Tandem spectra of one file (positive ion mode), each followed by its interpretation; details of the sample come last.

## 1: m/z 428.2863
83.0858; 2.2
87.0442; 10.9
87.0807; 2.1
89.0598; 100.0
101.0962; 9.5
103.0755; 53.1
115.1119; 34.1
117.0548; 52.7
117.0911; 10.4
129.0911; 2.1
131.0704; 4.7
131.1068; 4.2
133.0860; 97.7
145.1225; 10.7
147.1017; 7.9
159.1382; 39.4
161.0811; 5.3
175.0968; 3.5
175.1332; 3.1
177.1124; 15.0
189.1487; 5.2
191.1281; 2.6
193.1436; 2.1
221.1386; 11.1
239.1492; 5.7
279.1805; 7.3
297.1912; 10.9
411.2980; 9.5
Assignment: Composition C19H42NO9+; not identified further. This ion alone may not settle the call. Estimated probability 0.92. tR 445 s.
Peaks:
87.0442: C4H7O2+
89.0598: C4H9O2+
101.0962: C6H13O+
103.0755: C5H11O2+
115.1119: C7H15O+
117.0548: C5H9O3+
117.0911: C6H13O2+
131.0704: C6H11O3+
131.1068: C7H15O2+
145.1225: C8H17O2+
147.1017: C7H15O3+
159.1382: C9H19O2+
161.0811: C7H13O4+
177.1124: C8H17O4+
189.1487: C10H21O3+
221.1386: C10H21O5+
239.1492: C10H23O6+ (C9H19NO3 lost)
279.1805: C13H27O6+ (C6H15NO3 lost)
297.1912: C13H29O7+ (C6H13NO2 lost)

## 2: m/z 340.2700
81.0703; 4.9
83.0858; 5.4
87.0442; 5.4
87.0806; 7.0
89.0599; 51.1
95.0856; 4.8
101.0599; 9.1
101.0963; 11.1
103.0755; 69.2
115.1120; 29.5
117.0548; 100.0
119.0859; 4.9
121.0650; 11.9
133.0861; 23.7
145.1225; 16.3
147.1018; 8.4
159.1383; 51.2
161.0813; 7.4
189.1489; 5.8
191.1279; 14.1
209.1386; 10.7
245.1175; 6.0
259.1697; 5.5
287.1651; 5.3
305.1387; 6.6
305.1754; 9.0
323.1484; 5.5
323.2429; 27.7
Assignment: C16H38NO6+; most likely C16H34O6 as [M+NH4]+. No structure assigned. Class: Organooxygen compounds. Estimated probability 0.96. tR 441 s.
Peaks:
81.0703: C6H9+
83.0858: C6H11+
87.0442: C4H7O2+
87.0806: C5H11O+
89.0599: C4H9O2+
95.0856: C7H11+
101.0599: C5H9O2+
101.0963: C6H13O+
103.0755: C5H11O2+
115.1120: C7H15O+
117.0548: C5H9O3+
119.0859: C9H11+
121.0650: C8H9O+
145.1225: C8H17O2+ (C8H21NO4 lost)
147.1018: C7H15O3+ (C9H23NO3 lost)
159.1383: C9H19O2+ (C7H19NO4 lost)
161.0813: C7H13O4+ (C9H25NO2 lost)
209.1386: C9H21O5+ (C7H17NO lost)
323.2429: C16H35O6+ (NH3 lost)

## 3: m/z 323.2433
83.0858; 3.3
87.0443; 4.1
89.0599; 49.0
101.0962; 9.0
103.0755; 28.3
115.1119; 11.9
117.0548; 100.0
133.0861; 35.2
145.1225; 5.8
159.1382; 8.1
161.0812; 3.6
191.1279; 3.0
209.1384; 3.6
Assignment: C16H35O6+; most likely C16H34O6 as [M+H]+. No structure assigned. Class: Organooxygen compounds. Estimated probability 0.98. tR 435 s.
Ranked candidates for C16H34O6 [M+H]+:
0.18 CCCCCOCCOCCOCCOCCOCCOC
0.82 something else
Peaks:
87.0443: C4H7O2+
89.0599: C4H9O2+
101.0962: C6H13O+
103.0755: C5H11O2+
115.1119: C7H15O+
117.0548: C5H9O3+
145.1225: C8H17O2+ (C8H18O4 lost)
159.1382: C9H19O2+ (C7H16O4 lost)

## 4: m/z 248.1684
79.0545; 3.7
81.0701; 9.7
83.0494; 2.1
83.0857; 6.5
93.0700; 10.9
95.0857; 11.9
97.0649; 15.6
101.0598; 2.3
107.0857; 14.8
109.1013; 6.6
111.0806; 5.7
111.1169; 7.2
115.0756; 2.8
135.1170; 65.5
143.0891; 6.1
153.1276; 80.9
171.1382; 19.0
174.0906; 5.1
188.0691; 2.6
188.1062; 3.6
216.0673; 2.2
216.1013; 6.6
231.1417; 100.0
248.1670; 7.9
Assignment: Composition C12H26NO2S+; not identified further. Estimated probability 0.98. tR 438 s.
Peaks:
81.0701: C6H9+ (C6H17NO2S lost)
83.0857: C6H11+ (C6H15NO2S lost)
93.0700: C7H9+ (C5H17NO2S lost)
95.0857: C7H11+ (C5H15NO2S lost)
97.0649: C6H9O+ (C6H17NOS lost)
107.0857: C8H11+ (C4H15NO2S lost)
109.1013: C8H13+ (C4H13NO2S lost)
111.0806: C7H11O+ (C5H15NOS lost)
111.1169: C8H15+ (C4H11NO2S lost)
135.1170: C10H15+ (C2H11NO2S lost)
143.0891: C8H15S+ (C4H11NO2 lost)
153.1276: C10H17O+ (C2H9NOS lost)
171.1382: C10H19O2+ (C2H7NS lost)
231.1417: C12H23O2S+ (NH3 lost)
248.1670: precursor

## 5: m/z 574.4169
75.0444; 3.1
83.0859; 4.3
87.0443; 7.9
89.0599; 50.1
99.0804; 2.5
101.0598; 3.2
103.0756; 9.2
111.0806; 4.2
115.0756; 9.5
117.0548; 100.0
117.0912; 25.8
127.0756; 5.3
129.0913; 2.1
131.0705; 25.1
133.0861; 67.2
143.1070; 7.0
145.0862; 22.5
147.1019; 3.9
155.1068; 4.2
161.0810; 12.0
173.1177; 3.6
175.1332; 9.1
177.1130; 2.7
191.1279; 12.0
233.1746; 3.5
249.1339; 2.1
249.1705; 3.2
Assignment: C27H60NO11+; most likely C27H56O11 as [M+NH4]+. No structure assigned. Estimated probability 0.93. tR 437 s.
Peaks:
83.0859: C6H11+
87.0443: C4H7O2+
89.0599: C4H9O2+
103.0756: C5H11O2+
111.0806: C7H11O+
115.0756: C6H11O2+
117.0548: C5H9O3+
117.0912: C6H13O2+
127.0756: C7H11O2+
131.0705: C6H11O3+
143.1070: C8H15O2+
145.0862: C7H13O3+
155.1068: C9H15O2+
161.0810: C7H13O4+
175.1332: C9H19O3+
191.1279: C9H19O4+

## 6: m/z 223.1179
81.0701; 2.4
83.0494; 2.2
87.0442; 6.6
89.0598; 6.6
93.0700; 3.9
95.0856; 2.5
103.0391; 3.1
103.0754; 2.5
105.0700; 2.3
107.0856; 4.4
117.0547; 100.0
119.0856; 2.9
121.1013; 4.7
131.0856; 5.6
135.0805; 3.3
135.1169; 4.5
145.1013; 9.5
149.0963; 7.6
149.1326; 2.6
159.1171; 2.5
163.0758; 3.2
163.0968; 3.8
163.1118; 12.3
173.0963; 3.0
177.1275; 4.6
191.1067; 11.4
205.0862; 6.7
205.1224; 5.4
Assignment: C9H19O6+; most likely C9H18O6 as [M+H]+. No structure assigned. Estimated probability 0.97. tR 428 s.
Ranked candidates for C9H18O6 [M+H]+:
0.10 2-[2-(2-hydroxyethoxy)ethoxy]ethyl 2-methoxyacetate, COCC(=O)OCCOCCOCCO
0.04 methyl 2-[2-[2-(2-hydroxyethoxy)ethoxy]ethoxy]acetate, COC(=O)COCCOCCOCCO
0.86 something else
Peaks:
87.0442: C4H7O2+ (C5H12O4 lost)
89.0598: C4H9O2+ (C5H10O4 lost)
107.0856: C8H11+ (CH8O6 lost)
117.0547: C5H9O3+ (C4H10O3 lost)

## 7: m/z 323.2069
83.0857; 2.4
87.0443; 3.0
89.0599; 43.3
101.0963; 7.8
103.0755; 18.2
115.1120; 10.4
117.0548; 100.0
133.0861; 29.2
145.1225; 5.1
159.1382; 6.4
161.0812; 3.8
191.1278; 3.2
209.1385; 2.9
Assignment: C15H31O7+; most likely C15H30O7 as [M+H]+. No structure assigned. Estimated probability 0.98. tR 434 s.
Peaks:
89.0599: C4H9O2+
101.0963: C6H13O+
103.0755: C5H11O2+
115.1120: C7H15O+
117.0548: C5H9O3+
145.1225: C8H17O2+ (C7H14O5 lost)
159.1382: C9H19O2+ (C6H12O5 lost)

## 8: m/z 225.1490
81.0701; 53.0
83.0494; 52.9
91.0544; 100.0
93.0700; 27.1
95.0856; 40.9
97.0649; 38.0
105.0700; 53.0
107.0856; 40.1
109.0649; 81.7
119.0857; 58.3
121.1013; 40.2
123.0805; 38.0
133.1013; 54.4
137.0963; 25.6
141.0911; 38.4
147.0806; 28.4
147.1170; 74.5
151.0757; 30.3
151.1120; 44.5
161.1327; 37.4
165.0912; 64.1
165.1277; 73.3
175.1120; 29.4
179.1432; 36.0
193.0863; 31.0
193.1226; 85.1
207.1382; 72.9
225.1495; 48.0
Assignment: C13H21O3+; most likely C13H20O3 as [M+H]+. No structure assigned. Estimated probability 0.97. tR 447 s.
Peaks:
81.0701: C6H9+ (C7H12O3 lost)
83.0494: C5H7O+ (C8H14O2 lost)
91.0544: C7H7+ (C6H14O3 lost)
93.0700: C7H9+ (C6H12O3 lost)
95.0856: C7H11+ (C6H10O3 lost)
97.0649: C6H9O+ (C7H12O2 lost)
105.0700: C8H9+ (C5H12O3 lost)
107.0856: C8H11+ (C5H10O3 lost)
109.0649: C7H9O+ (C6H12O2 lost)
119.0857: C9H11+ (C4H10O3 lost)
121.1013: C9H13+ (C4H8O3 lost)
123.0805: C8H11O+ (C5H10O2 lost)
137.0963: C9H13O+ (C4H8O2 lost)
141.0911: C8H13O2+ (C5H8O lost)
147.0806: C10H11O+ (C3H10O2 lost)
147.1170: C11H15+ (C2H6O3 lost)
151.0757: C9H11O2+ (C4H10O lost)
151.1120: C10H15O+ (C3H6O2 lost)
161.1327: C12H17+ (CH2O2 + H2O lost)
165.0912: C10H13O2+ (C3H8O lost)
165.1277: C11H17O+ (C2H4O2 lost)
175.1120: C12H15O+ (CH6O2 lost)
179.1432: C12H19O+ (CH2O2 lost)
193.1226: C12H17O2+ (CH4O lost)
207.1382: C13H19O2+ (H2O lost)
225.1495: precursor

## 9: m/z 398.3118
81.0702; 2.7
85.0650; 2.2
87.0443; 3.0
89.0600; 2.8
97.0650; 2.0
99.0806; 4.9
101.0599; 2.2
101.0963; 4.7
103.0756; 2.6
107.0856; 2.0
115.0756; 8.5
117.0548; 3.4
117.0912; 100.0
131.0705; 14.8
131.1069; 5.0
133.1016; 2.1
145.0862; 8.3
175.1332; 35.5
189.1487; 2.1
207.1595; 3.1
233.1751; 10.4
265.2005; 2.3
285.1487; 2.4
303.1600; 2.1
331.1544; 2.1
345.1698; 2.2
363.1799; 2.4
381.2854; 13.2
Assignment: C19H44NO7+; most likely C19H40O7 as [M+NH4]+. No structure assigned. Estimated probability 0.95. tR 442 s.
Ranked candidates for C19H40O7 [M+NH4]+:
0.24 COCC(C)OCC(C)OCC(C)OCC(C)OCC(C)OCC(C)O
0.19 COC(C)COC(C)COC(C)COC(C)COC(C)COC(C)CO
0.03 COCCCOCCCOCCCOCCCOCCCOCCCO
0.54 something else
Peaks:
99.0806: C6H11O+
101.0963: C6H13O+
115.0756: C6H11O2+
117.0912: C6H13O2+
131.0705: C6H11O3+
131.1069: C7H15O2+
145.0862: C7H13O3+
175.1332: C9H19O3+
381.2854: C19H41O7+ (NH3 lost)

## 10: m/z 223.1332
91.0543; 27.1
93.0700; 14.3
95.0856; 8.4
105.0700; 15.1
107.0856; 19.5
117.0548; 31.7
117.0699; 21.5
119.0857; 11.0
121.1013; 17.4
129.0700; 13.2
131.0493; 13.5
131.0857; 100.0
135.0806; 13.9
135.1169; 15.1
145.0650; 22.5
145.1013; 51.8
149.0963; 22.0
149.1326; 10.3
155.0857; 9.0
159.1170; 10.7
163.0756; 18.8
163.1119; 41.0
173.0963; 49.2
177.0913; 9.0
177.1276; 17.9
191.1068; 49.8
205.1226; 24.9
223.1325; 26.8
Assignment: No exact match. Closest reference: Methyl jasmonate, CCC=CCC1C(=O)CCC1CC(=O)OC ([M+H]+ 225.1485), shifted by -2.0157 (-H2). (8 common, 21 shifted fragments) Likely C13H18O3, observed as [M+H]+. The formula is firmer than the structure. tR 432 s.
Peaks:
91.0543: C7H7+ (C6H12O3 lost)
93.0700: C7H9+ (C6H10O3 lost)
95.0856: C7H11+ (C6H8O3 lost)
105.0700: C8H9+ (C5H10O3 lost)
107.0856: C8H11+ (C5H8O3 lost)
117.0699: C9H9+ (C4H10O3 lost)
119.0857: C9H11+ (C4H8O3 lost)
121.1013: C9H13+ (C4H6O3 lost)
129.0700: C10H9+ (C3H10O3 lost)
131.0857: C10H11+ (C3H8O3 lost)
145.1013: C11H13+ (C2H6O3 lost)
149.0963: C10H13O+ (C3H6O2 lost)
149.1326: C11H17+ (C2H2O3 lost)
159.1170: C12H15+ (CH2O2 + H2O lost)
163.0756: C10H11O2+ (C3H8O lost)
163.1119: C11H15O+ (C2H4O2 lost)
173.0963: C12H13O+ (CH6O2 lost)
191.1068: C12H15O2+ (CH4O lost)
205.1226: C13H17O2+ (H2O lost)
223.1325: precursor

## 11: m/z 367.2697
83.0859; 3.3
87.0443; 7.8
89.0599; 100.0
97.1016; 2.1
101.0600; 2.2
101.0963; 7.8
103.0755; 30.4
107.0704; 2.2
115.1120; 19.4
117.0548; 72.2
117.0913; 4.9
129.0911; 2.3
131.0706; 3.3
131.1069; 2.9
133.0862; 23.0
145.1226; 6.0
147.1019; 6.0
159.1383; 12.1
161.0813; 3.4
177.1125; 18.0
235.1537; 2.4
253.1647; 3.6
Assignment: C18H39O7+; most likely C18H38O7 as [M+H]+. No structure assigned. Estimated probability 0.98. tR 440 s.
Peaks:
87.0443: C4H7O2+
89.0599: C4H9O2+
101.0963: C6H13O+
103.0755: C5H11O2+
115.1120: C7H15O+
117.0548: C5H9O3+
117.0913: C6H13O2+
145.1226: C8H17O2+
147.1019: C7H15O3+
159.1383: C9H19O2+
177.1125: C8H17O4+ (C10H22O3 lost)

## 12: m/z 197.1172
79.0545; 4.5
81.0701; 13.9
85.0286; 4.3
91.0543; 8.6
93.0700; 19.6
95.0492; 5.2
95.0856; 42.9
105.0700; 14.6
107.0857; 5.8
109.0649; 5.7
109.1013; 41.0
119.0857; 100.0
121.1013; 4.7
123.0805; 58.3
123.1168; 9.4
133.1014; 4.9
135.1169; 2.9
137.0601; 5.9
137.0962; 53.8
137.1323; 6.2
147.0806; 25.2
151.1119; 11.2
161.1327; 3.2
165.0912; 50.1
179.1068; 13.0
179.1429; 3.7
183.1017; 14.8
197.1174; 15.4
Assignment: Level 3: related to the [M+H]+ ion of Methyl jasmonate, CCC=CCC1C(=O)CCC1CC(=O)OC, with -C2H4 (-28.0313 Da). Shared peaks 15, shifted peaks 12. Ion C11H17O3+, neutral C11H16O3. The link is tentative. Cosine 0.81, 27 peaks. tR 423 s.
Peaks:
79.0545: C6H7+ (C5H10O3 lost)
81.0701: C6H9+ (C5H8O3 lost)
91.0543: C7H7+ (C4H10O3 lost)
93.0700: C7H9+ (C4H8O3 lost)
95.0492: C6H7O+ (C5H10O2 lost)
95.0856: C7H11+ (C4H6O3 lost)
105.0700: C8H9+ (C3H8O3 lost)
107.0857: C8H11+ (C3H6O3 lost)
109.0649: C7H9O+ (C4H8O2 lost)
109.1013: C8H13+ (C3H4O3 lost)
119.0857: C9H11+ (C2H6O3 lost)
121.1013: C9H13+ (C2H4O3 lost)
123.0805: C8H11O+ (C3H6O2 lost)
123.1168: C9H15+ (C2H2O3 lost)
137.0601: C8H9O2+ (C3H8O lost)
137.0962: C9H13O+ (C2H4O2 lost)
147.0806: C10H11O+ (CH6O2 lost)
151.1119: C10H15O+ (CH2O2 lost)
165.0912: C10H13O2+ (CH4O lost)
179.1068: C11H15O2+ (H2O lost)
197.1174: precursor

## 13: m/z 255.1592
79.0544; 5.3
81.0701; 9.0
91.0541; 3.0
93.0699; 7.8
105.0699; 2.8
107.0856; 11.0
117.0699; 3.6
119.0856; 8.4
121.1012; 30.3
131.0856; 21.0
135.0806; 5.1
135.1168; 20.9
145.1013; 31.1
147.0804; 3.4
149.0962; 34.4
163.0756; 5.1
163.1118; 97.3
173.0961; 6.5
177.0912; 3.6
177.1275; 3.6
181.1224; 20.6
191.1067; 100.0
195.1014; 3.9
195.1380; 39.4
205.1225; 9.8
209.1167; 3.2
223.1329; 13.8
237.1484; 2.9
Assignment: Composition C14H23O4+; not identified further. Estimated probability 1.00. tR 423 s.
Peaks:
79.0544: C6H7+ (C8H16O4 lost)
81.0701: C6H9+ (C8H14O4 lost)
93.0699: C7H9+ (C7H14O4 lost)
107.0856: C8H11+ (C6H12O4 lost)
119.0856: C9H11+ (C5H12O4 lost)
121.1012: C9H13+ (C5H10O4 lost)
131.0856: C10H11+ (C4H12O4 lost)
135.0806: C9H11O+ (C5H12O3 lost)
135.1168: C10H15+ (C4H8O4 lost)
145.1013: C11H13+ (C3H10O4 lost)
149.0962: C10H13O+ (C4H10O3 lost)
163.1118: C11H15O+ (C3H8O3 lost)
173.0961: C12H13O+ (C2H10O3 lost)
181.1224: C11H17O2+ (C3H6O2 lost)
191.1067: C12H15O2+ (C2H8O2 lost)
195.1380: C12H19O2+ (C2H4O2 lost)
205.1225: C13H17O2+ (CH6O2 lost)
223.1329: C13H19O3+ (CH4O lost)

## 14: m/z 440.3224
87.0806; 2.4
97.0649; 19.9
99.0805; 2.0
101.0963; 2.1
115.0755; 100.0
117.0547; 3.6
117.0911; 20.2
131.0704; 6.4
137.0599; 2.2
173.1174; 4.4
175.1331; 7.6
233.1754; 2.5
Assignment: C21H46NO8+; most likely C21H42O8 as [M+NH4]+. No structure assigned. Estimated probability 0.99. tR 436 s.
Ranked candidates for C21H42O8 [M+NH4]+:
0.13 CC(O)COC(C)COC(C)COC(C)COC(C)COC(C)COCC1CO1 (in silico)
0.87 something else
Peaks:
97.0649: C6H9O+
115.0755: C6H11O2+
117.0911: C6H13O2+
131.0704: C6H11O3+
173.1174: C9H17O3+
175.1331: C9H19O3+

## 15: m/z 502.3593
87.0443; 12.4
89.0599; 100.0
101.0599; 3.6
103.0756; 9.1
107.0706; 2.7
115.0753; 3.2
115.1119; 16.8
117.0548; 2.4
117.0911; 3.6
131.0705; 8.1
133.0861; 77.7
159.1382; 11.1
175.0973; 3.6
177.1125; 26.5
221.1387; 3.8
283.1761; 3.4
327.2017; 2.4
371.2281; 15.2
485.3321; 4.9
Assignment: C23H52NO10+; most likely C23H48O10 as [M+NH4]+. No structure assigned. Class: Organooxygen compounds. Estimated probability 0.98. tR 429 s.
Ranked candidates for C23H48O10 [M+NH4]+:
0.34 CCCCCOCCOCCOCCOCCOCCOCCOCCOCCOCCO
0.15 CC(C)CCOCCOCCOCCOCCOCCOCCOCCOCCOCCO
0.11 CCC(C)COCCOCCOCCOCCOCCOCCOCCOCCOCCO
0.40 something else
Peaks:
87.0443: C4H7O2+
89.0599: C4H9O2+
103.0756: C5H11O2+
115.1119: C7H15O+
131.0705: C6H11O3+
159.1382: C9H19O2+
177.1125: C8H17O4+
371.2281: C16H35O9+ (C7H17NO lost)
485.3321: C23H49O10+ (NH3 lost)

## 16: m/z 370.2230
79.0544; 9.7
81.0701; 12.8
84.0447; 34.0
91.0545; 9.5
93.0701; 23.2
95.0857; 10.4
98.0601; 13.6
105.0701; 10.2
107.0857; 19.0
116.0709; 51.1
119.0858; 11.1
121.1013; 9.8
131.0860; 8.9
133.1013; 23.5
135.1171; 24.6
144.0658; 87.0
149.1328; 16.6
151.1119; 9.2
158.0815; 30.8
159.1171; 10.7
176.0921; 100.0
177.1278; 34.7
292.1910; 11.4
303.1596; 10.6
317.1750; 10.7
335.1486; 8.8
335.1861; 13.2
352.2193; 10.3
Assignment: Composition C19H32NO6+; not identified further. Estimated probability 0.97. tR 439 s.
Peaks:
79.0544: C6H7+
81.0701: C6H9+
84.0447: C4H6NO+
91.0545: C7H7+
93.0701: C7H9+
95.0857: C7H11+
98.0601: C5H8NO+
105.0701: C8H9+
107.0857: C8H11+
116.0709: C5H10NO2+
119.0858: C9H11+
121.1013: C9H13+
131.0860: C10H11+
135.1171: C10H15+
144.0658: C6H10NO3+
149.1328: C11H17+
151.1119: C10H15O+
158.0815: C7H12NO3+
159.1171: C12H15+
176.0921: C7H14NO4+ (C12H18O2 lost)
177.1278: C12H17O+ (C7H15NO5 lost)
292.1910: C17H26NO3+ (C2H6O3 lost)
303.1596: C18H23O4+ (CH9NO2 lost)
317.1750: C19H25O4+ (2 H2O + NH3 lost)
335.1861: C19H27O5+ (H2O + NH3 lost)

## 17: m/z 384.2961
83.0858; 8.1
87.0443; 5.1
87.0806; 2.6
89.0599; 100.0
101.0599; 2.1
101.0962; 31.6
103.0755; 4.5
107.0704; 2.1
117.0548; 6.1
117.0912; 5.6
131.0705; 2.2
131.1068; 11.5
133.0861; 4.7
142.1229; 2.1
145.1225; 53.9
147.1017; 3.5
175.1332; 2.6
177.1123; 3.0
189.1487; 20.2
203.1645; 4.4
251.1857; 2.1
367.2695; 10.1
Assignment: C18H42NO7+; most likely C18H38O7 as [M+NH4]+. No structure assigned. Estimated probability 0.99. tR 432 s.
Peaks:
83.0858: C6H11+
87.0443: C4H7O2+
89.0599: C4H9O2+
101.0962: C6H13O+
103.0755: C5H11O2+
117.0548: C5H9O3+
117.0912: C6H13O2+
131.1068: C7H15O2+
145.1225: C8H17O2+
189.1487: C10H21O3+ (C8H21NO4 lost)
203.1645: C11H23O3+ (C7H19NO4 lost)
367.2695: C18H39O7+ (NH3 lost)

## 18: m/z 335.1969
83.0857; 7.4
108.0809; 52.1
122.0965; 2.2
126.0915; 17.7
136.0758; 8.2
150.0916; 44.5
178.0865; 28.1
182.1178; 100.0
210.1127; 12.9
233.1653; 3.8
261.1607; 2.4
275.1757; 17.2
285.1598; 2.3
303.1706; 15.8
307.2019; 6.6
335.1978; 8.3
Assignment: Composition C18H27N2O4+; not identified further. Estimated probability 0.97. tR 430 s.
Peaks:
83.0857: C6H11+
108.0809: C7H10N+
126.0915: C7H12NO+
136.0758: C8H10NO+ (C10H17NO3 lost)
150.0916: C9H12NO+ (C9H15NO3 lost)
178.0865: C10H12NO2+ (C8H15NO2 lost)
182.1178: C10H16NO2+ (C8H11NO2 lost)
210.1127: C11H16NO3+ (C7H11NO lost)
275.1757: C16H23N2O2+ (C2H4O2 lost)
303.1706: C17H23N2O3+ (CH4O lost)
307.2019: C17H27N2O3+ (CO lost)
335.1978: precursor

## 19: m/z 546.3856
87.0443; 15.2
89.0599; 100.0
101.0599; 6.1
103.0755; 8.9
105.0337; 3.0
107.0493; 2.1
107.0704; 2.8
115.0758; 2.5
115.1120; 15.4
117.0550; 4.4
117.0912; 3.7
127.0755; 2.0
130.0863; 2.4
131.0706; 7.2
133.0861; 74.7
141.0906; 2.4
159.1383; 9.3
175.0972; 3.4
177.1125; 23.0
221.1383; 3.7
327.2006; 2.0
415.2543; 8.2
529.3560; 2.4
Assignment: C25H56NO11+; most likely C25H52O11 as [M+NH4]+. No structure assigned. Class: Organooxygen compounds. Estimated probability 0.93. tR 435 s.
Ranked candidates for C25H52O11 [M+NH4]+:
0.11 CC(CO)OCC(C)OCC(C)OCC(C)OCC(C)OCCOCCOCCOCCOCCO (in silico)
0.05 CC(O)COC(C)COC(C)COC(C)COC(C)COCCOCCOCCOCCOCCO (in silico)
0.84 something else
Peaks:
87.0443: C4H7O2+
89.0599: C4H9O2+
101.0599: C5H9O2+
103.0755: C5H11O2+
115.1120: C7H15O+
117.0550: C5H9O3+
131.0706: C6H11O3+
159.1383: C9H19O2+
177.1125: C8H17O4+
415.2543: C18H39O10+ (C7H17NO lost)

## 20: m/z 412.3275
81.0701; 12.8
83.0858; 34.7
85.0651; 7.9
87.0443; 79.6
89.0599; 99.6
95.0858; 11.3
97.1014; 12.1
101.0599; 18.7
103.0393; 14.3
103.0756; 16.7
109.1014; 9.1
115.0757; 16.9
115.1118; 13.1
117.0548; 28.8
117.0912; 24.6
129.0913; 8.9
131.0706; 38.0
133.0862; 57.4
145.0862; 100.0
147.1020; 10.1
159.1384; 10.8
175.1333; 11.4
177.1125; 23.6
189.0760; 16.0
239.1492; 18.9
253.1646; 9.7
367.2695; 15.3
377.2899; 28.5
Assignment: C20H46NO7+; most likely C20H42O7 as [M+NH4]+. No structure assigned. Estimated probability 0.91. tR 442 s.
Peaks:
81.0701: C6H9+
83.0858: C6H11+
85.0651: C5H9O+
87.0443: C4H7O2+
89.0599: C4H9O2+
95.0858: C7H11+
97.1014: C7H13+
101.0599: C5H9O2+
103.0393: C4H7O3+
103.0756: C5H11O2+
109.1014: C8H13+
115.0757: C6H11O2+
115.1118: C7H15O+
117.0548: C5H9O3+
117.0912: C6H13O2+
129.0913: C7H13O2+
131.0706: C6H11O3+
145.0862: C7H13O3+
147.1020: C7H15O3+
159.1384: C9H19O2+
175.1333: C9H19O3+
177.1125: C8H17O4+
189.0760: C8H13O5+
239.1492: C10H23O6+ (C10H23NO lost)
253.1646: C11H25O6+ (C9H21NO lost)
367.2695: C18H39O7+ (C2H7N lost)
377.2899: C20H41O6+ (H2O + NH3 lost)

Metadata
Source given for the study: environmental samples
Acquired on: Q Exactive
Material: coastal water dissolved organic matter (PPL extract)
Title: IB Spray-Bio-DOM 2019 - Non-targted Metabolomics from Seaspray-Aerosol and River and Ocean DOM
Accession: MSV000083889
